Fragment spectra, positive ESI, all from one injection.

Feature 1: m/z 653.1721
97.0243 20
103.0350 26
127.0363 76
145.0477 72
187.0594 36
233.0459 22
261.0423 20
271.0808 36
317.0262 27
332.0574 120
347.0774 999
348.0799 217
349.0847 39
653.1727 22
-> The ion is C29H33O17+. tR 3.0 min.
Annotated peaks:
- 145.0477 = C6H9O4+
- 653.1727 = C29H33O17+ precursor

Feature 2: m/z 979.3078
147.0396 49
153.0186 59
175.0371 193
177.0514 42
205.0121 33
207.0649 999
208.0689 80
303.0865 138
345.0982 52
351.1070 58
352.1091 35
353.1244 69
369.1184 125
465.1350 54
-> C45H55O24+; most likely C45H54O24 as [M+H]+. No structure assigned. tR 3.0 min.
Annotated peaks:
- 153.0186 = C7H5O4+
- 175.0371 = C10H7O3+
- 207.0649 = C11H11O4+
- 303.0865 = C16H15O6+
- 351.1070 = C17H19O8+
- 353.1244 = C17H21O8+
- 369.1184 = C17H21O9+

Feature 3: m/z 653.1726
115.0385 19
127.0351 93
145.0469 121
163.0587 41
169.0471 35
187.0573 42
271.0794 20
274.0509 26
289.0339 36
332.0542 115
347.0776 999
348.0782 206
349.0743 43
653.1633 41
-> The ion is C29H33O17+. tR 3.0 min.
Annotated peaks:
- 163.0587 = C6H11O5+
- 349.0743 = C13H17O11+
- 653.1633 = C29H33O17+ precursor

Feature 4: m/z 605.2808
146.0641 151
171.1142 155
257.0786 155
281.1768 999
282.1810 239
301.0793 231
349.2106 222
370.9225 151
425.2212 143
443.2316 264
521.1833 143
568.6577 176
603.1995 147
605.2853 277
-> Formula C28H35F3N8O4 ([M+H]+), rings plus double bonds: 14. No structure assigned. tR 3.4 min.
Annotated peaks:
- 521.1833 = C22H24F3N8O4+ (C6H12 lost)
- 605.2853 = C28H36F3N8O4+ precursor

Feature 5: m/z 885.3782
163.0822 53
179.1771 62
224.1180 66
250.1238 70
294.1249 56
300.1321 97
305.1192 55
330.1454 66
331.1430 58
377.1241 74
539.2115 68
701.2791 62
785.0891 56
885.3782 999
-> No annotation. tR 3.5 min.

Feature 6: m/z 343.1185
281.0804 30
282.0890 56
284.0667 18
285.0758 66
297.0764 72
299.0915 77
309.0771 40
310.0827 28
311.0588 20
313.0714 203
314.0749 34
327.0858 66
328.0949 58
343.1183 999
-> Level 2: Scutellarein tetramethyl ether | C19H18O6 | [M+H]+ | COc1ccc(-c2cc(=O)c3c(OC)c(OC)c(OC)cc3o2)cc1. tR 5.3 min.
Annotated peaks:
- 281.0804 = C17H13O4+ (C2H6O2 lost)
- 285.0758 = C16H13O5+ (C3H6O lost)
- 297.0764 = C17H13O5+ (C2H6O lost)
- 299.0915 = C17H15O5+ (C2H4O lost)
- 309.0771 = C18H13O5+ (CH6O lost)
- 313.0714 = C17H13O6+ (C2H6 lost)
- 327.0858 = C18H15O6+ (CH4 lost)
- 343.1183 = C19H19O6+ precursor

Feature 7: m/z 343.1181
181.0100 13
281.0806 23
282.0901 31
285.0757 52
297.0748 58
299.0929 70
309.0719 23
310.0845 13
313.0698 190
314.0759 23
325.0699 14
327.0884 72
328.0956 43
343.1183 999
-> [M+H]+ of C19H18O6: Scutellarein tetramethyl ether, COc1ccc(-c2cc(=O)c3c(OC)c(OC)c(OC)cc3o2)cc1, or an isomer much like it. Class: Flavonoids. tR 5.3 min.
Ranked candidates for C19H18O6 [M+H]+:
- 0.39 Scutellarein tetramethyl ether, COc1ccc(-c2cc(=O)c3c(OC)c(OC)c(OC)cc3o2)cc1
- 0.03 2-(4-hydroxy-3-methylphenyl)-5,6,7-trimethoxychromen-4-one, COc1cc2oc(-c3ccc(O)c(C)c3)cc(=O)c2c(OC)c1OC
- 0.58 something else
Annotated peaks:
- 281.0806 = C17H13O4+ (C2H6O2 lost)
- 285.0757 = C16H13O5+ (C3H6O lost)
- 297.0748 = C17H13O5+ (C2H6O lost)
- 299.0929 = C17H15O5+ (C2H4O lost)
- 309.0719 = C18H13O5+ (CH6O lost)
- 313.0698 = C17H13O6+ (C2H6 lost)
- 343.1183 = C19H19O6+ precursor

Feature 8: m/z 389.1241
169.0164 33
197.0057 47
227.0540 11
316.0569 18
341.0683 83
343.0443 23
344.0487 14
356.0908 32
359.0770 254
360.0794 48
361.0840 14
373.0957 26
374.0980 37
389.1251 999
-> [M+H]+ of C20H20O8: 5-Demethylnobiletin, COc1ccc(-c2cc(=O)c3c(O)c(OC)c(OC)c(OC)c3o2)cc1OC, or an isomer much like it. tR 6.0 min.
Ranked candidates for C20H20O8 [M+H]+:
- 0.42 5-Demethylnobiletin, COc1ccc(-c2cc(=O)c3c(O)c(OC)c(OC)c(OC)c3o2)cc1OC
- 0.07 UNII-8YB4C23QVN, COc1ccc(-c2cc(=O)c3c(OC)c(OC)c(O)c(OC)c3o2)cc1OC
- 0.51 something else
Annotated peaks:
- 197.0057 = C8H5O6+
- 227.0540 = C10H11O6+
- 359.0770 = C18H15O8+ (C2H6 lost)
- 389.1251 = C20H21O8+ precursor

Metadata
Source: Citrus sinensis
Acquired on: maXis 4G
This injection: material: leaf; extract: ethanol (100%)
Title: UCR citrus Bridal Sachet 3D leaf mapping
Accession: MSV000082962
